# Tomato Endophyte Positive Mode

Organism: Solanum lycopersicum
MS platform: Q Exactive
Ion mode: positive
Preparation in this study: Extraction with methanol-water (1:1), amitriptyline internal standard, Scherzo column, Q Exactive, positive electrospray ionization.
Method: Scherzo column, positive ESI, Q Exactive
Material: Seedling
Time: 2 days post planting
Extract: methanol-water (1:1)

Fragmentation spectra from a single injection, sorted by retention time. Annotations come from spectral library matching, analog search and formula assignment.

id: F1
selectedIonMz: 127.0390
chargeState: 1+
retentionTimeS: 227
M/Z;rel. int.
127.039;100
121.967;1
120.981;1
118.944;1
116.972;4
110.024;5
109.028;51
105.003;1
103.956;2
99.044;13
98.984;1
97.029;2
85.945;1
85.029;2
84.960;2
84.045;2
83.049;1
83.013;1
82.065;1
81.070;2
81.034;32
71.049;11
Ion formula C6H7O3+; adduct and structure open.
Peak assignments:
- m/z 127.039 precursor
- m/z 109.028 C6H5O2+ (loss of H2O)
- m/z 99.044 C5H7O2+ (loss of CO)
- m/z 97.029 C5H5O2+ (loss of CH2O)
- m/z 85.029 C4H5O2+ (loss of C2H2O)
- m/z 81.034 C5H5O+ (loss of CH2O2)
- m/z 71.049 C4H7O+ (loss of C2O2)

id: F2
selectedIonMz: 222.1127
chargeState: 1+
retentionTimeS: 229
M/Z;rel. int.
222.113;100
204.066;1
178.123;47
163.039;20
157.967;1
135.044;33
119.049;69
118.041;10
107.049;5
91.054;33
Ion formula C12H16NO3+; adduct and structure open.
Peak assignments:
- m/z 222.113 precursor
- m/z 178.123 C11H16NO+ (loss of CO2)
- m/z 163.039 C9H7O3+ (loss of C3H9N)
- m/z 135.044 C8H7O2+ (loss of C4H9NO)
- m/z 119.049 C8H7O+ (loss of C4H9NO2)
- m/z 118.041 C8H6O+•
- m/z 107.049 C7H7O+ (loss of C5H9NO2)
- m/z 91.054 C7H7+ (loss of C5H9NO3)

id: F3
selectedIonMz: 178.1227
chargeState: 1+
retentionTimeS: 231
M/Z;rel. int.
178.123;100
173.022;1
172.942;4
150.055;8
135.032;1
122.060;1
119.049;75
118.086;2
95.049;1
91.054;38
Ion formula C11H16NO+; adduct and structure open.
Candidates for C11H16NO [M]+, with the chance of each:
- [(E)-2-(4-hydroxyphenyl)ethenyl]-trimethylazanium, C[N+](C)(C)C=Cc1ccc(O)cc1: 12%
- trimethyl(phenacyl)azanium, C[N+](C)(C)CC(=O)c1ccccc1: 10%
- trimethyl-(4-methylbenzoyl)azanium, Cc1ccc(C(=O)[N+](C)(C)C)cc1: 6%
- (2-formylphenyl)methyl-trimethylazanium, C[N+](C)(C)Cc1ccccc1C=O: 5%
- not listed: 67%
Peak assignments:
- m/z 178.123 precursor
- m/z 119.049 C8H7O+ (loss of C3H9N)
- m/z 91.054 C7H7+ (loss of C4H9NO)

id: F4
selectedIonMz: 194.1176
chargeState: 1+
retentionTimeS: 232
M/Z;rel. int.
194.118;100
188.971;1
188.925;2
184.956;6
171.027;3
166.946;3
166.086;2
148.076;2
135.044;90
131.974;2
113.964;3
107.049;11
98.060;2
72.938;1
Ion formula C11H16NO2+; adduct and structure open.
Peak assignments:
- m/z 194.118 precursor
- m/z 135.044 C8H7O2+ (loss of C3H9N)
- m/z 107.049 C7H7O+ (loss of C4H9NO)

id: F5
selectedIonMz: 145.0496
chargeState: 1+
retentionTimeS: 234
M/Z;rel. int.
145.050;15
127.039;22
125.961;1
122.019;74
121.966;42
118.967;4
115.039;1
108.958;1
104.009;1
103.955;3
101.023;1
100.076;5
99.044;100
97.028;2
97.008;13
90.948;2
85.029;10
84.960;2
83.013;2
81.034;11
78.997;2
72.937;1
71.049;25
Ion formula C6H9O4+; adduct and structure open.
Peak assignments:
- m/z 145.050 precursor
- m/z 127.039 C6H7O3+ (loss of H2O)
- m/z 99.044 C5H7O2+ (loss of CH2O2)
- m/z 85.029 C4H5O2+ (loss of C2H4O2)
- m/z 81.034 C5H5O+ (loss of CH2O2 + H2O)
- m/z 71.049 C4H7O+ (loss of C2H2O3)

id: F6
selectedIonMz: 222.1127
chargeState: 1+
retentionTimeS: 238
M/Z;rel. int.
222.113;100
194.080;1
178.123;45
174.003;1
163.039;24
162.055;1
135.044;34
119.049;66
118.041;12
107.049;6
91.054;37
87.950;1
Ion formula C12H16NO3+; adduct and structure open.
Peak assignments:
- m/z 222.113 precursor
- m/z 178.123 C11H16NO+ (loss of CO2)
- m/z 163.039 C9H7O3+ (loss of C3H9N)
- m/z 135.044 C8H7O2+ (loss of C4H9NO)
- m/z 119.049 C8H7O+ (loss of C4H9NO2)
- m/z 118.041 C8H6O+•
- m/z 107.049 C7H7O+ (loss of C5H9NO2)
- m/z 91.054 C7H7+ (loss of C5H9NO3)

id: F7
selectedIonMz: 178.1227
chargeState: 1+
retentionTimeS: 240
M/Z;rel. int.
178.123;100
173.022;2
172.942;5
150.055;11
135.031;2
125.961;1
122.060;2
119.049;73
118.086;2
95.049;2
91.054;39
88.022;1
Ion formula C11H16NO+; adduct and structure open.
Candidates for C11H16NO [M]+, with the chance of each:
- [(E)-2-(4-hydroxyphenyl)ethenyl]-trimethylazanium, C[N+](C)(C)C=Cc1ccc(O)cc1: 12%
- trimethyl(phenacyl)azanium, C[N+](C)(C)CC(=O)c1ccccc1: 10%
- trimethyl-(4-methylbenzoyl)azanium, Cc1ccc(C(=O)[N+](C)(C)C)cc1: 6%
- (2-formylphenyl)methyl-trimethylazanium, C[N+](C)(C)Cc1ccccc1C=O: 5%
- not listed: 67%
Peak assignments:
- m/z 178.123 precursor
- m/z 119.049 C8H7O+ (loss of C3H9N)
- m/z 91.054 C7H7+ (loss of C4H9NO)

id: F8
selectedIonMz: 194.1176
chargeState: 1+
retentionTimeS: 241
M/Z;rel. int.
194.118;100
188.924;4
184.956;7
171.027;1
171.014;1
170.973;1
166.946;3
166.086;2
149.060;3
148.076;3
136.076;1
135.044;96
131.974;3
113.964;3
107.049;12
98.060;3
Ion formula C11H16NO2+; adduct and structure open.
Peak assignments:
- m/z 194.118 precursor
- m/z 135.044 C8H7O2+ (loss of C3H9N)
- m/z 107.049 C7H7O+ (loss of C4H9NO)

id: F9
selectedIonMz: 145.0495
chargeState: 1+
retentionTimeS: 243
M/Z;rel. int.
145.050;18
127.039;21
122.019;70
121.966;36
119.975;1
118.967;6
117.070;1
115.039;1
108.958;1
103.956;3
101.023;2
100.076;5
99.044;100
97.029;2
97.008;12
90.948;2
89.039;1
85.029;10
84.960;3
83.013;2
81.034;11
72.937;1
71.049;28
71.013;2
Ion formula C6H9O4+; adduct and structure open.
Peak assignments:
- m/z 145.050 precursor
- m/z 127.039 C6H7O3+ (loss of H2O)
- m/z 99.044 C5H7O2+ (loss of CH2O2)
- m/z 85.029 C4H5O2+ (loss of C2H4O2)
- m/z 81.034 C5H5O+ (loss of CH2O2 + H2O)
- m/z 71.049 C4H7O+ (loss of C2H2O3)

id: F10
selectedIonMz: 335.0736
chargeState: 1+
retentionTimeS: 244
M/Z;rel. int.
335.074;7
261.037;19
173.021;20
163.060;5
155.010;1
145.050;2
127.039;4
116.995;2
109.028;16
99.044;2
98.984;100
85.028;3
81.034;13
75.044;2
C9H20O11P+; most likely C9H19O11P as [M+H]+. No structure assigned. Class: Glycerophospholipids.
Candidates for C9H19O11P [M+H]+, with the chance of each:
- Glycerylphosphoinositol, O=P(O)(OCC(O)CO)OC1C(O)C(O)C(O)C(O)C1O: 39%
- O=P(O)(OCC(O)CO)OC1OC(CO)C(O)C(O)C1O: 4%
- O=P(O)(OC(CO)CO)OC1C(O)C(O)C(O)C(O)C1O (in silico): 3%
- not listed: 54%
Peak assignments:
- m/z 335.074 precursor
- m/z 261.037 C6H14O9P+ (loss of C3H6O2)
- m/z 173.021 C3H10O6P+ (loss of C6H10O5)
- m/z 163.060 C6H11O5+ (loss of C3H9O6P)
- m/z 109.028 C6H5O2+
- m/z 98.984 H4O4P+
- m/z 81.034 C5H5O+

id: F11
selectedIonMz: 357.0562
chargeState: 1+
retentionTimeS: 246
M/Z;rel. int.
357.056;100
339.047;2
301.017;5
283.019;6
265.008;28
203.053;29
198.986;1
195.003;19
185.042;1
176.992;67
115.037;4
C9H19NaO11P+; most likely C9H19O11P as [M+Na]+. No structure assigned.
Candidates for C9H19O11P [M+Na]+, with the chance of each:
- Glycerylphosphoinositol, O=P(O)(OCC(O)CO)OC1C(O)C(O)C(O)C(O)C1O: 40%
- O=P(O)(OC(CO)CO)OC1C(O)C(O)C(O)C(O)C1O (in silico): 5%
- O=P(O)(OCC(O)CO)OC1OC(CO)C(O)C(O)C1O: 4%
- not listed: 51%
Peak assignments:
- m/z 357.056 precursor
- m/z 283.019 C6H13NaO9P+ (loss of C3H6O2)
- m/z 265.008 C6H11NaO8P+ (loss of C3H8O3)
- m/z 203.053 C6H12NaO6+ (loss of C3H7O5P)
- m/z 195.003 C3H9NaO6P+ (loss of C6H10O5)
- m/z 176.992 C3H7NaO5P+ (loss of C6H12O6)
- m/z 115.037 C3H8NaO3+

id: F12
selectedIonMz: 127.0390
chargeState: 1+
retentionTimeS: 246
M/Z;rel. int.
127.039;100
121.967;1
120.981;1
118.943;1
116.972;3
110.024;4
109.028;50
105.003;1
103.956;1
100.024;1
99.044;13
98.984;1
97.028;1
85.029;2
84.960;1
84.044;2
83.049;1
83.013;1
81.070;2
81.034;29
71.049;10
Ion formula C6H7O3+; adduct and structure open.
Peak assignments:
- m/z 127.039 precursor
- m/z 109.028 C6H5O2+ (loss of H2O)
- m/z 99.044 C5H7O2+ (loss of CO)
- m/z 85.029 C4H5O2+ (loss of C2H2O)
- m/z 81.034 C5H5O+ (loss of CH2O2)
- m/z 71.049 C4H7O+ (loss of C2O2)

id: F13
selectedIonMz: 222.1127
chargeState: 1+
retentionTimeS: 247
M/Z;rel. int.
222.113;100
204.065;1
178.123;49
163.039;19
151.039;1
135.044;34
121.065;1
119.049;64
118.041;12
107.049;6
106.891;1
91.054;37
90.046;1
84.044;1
Ion formula C12H16NO3+; adduct and structure open.
Peak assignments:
- m/z 222.113 precursor
- m/z 178.123 C11H16NO+ (loss of CO2)
- m/z 163.039 C9H7O3+ (loss of C3H9N)
- m/z 135.044 C8H7O2+ (loss of C4H9NO)
- m/z 119.049 C8H7O+ (loss of C4H9NO2)
- m/z 118.041 C8H6O+•
- m/z 107.049 C7H7O+ (loss of C5H9NO2)
- m/z 91.054 C7H7+ (loss of C5H9NO3)

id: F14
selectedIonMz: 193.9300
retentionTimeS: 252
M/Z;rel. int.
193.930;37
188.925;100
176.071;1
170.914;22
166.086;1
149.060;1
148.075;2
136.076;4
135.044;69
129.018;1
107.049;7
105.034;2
No annotation.

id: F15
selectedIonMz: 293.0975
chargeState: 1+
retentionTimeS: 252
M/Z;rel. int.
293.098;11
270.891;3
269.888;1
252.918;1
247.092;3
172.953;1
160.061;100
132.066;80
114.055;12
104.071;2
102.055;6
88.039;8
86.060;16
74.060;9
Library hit: EDTA; C10H16N2O8; [M+H]+; O=C(O)CN(CCN(CC(=O)O)CC(=O)O)CC(=O)O. A positional isomer or stereoisomer could give the same spectrum. Belongs to Organic acids and derivatives / Carboxylic acids and derivatives.
Peak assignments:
- m/z 293.098 precursor
- m/z 247.092 C9H15N2O6+ (loss of CH2O2)
- m/z 160.061 C6H10NO4+ (*CCN(CC(=O)O)CC(=O)O)
- m/z 132.066 C5H10NO3+ (loss of C5H7NO5)
- m/z 114.055 C5H8NO2+ (loss of C5H9NO6)
- m/z 104.071 C4H10NO2+ (loss of C6H7NO6)
- m/z 102.055 C4H8NO2+ (loss of C6H9NO6)
- m/z 88.039 C3H6NO2+
- m/z 86.060 C4H8NO+
- m/z 74.060 C3H8NO+

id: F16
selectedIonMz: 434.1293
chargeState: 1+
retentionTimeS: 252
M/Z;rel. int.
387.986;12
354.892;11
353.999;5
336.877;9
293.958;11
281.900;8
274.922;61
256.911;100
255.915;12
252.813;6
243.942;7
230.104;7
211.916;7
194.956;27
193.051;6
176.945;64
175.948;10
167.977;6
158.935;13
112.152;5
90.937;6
Unknown.

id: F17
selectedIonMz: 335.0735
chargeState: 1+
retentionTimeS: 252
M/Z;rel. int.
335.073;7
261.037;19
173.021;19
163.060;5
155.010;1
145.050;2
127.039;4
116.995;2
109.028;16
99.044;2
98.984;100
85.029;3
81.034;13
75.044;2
C9H20O11P+; most likely C9H19O11P as [M+H]+. No structure assigned. Class: Glycerophospholipids.
Candidates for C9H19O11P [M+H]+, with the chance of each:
- Glycerylphosphoinositol, O=P(O)(OCC(O)CO)OC1C(O)C(O)C(O)C(O)C1O: 39%
- O=P(O)(OCC(O)CO)OC1OC(CO)C(O)C(O)C1O: 4%
- O=P(O)(OC(CO)CO)OC1C(O)C(O)C(O)C(O)C1O (in silico): 3%
- not listed: 54%
Peak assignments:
- m/z 335.073 precursor
- m/z 261.037 C6H14O9P+ (loss of C3H6O2)
- m/z 173.021 C3H10O6P+ (loss of C6H10O5)
- m/z 163.060 C6H11O5+ (loss of C3H9O6P)
- m/z 109.028 C6H5O2+
- m/z 98.984 H4O4P+
- m/z 81.034 C5H5O+

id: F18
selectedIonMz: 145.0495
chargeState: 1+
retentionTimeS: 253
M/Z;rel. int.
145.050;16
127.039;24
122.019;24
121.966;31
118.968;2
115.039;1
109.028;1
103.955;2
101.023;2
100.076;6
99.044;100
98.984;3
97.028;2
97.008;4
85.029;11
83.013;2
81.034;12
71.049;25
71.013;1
Ion formula C6H9O4+; adduct and structure open.
Peak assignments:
- m/z 145.050 precursor
- m/z 127.039 C6H7O3+ (loss of H2O)
- m/z 99.044 C5H7O2+ (loss of CH2O2)
- m/z 85.029 C4H5O2+ (loss of C2H4O2)
- m/z 81.034 C5H5O+ (loss of CH2O2 + H2O)
- m/z 71.049 C4H7O+ (loss of C2H2O3)
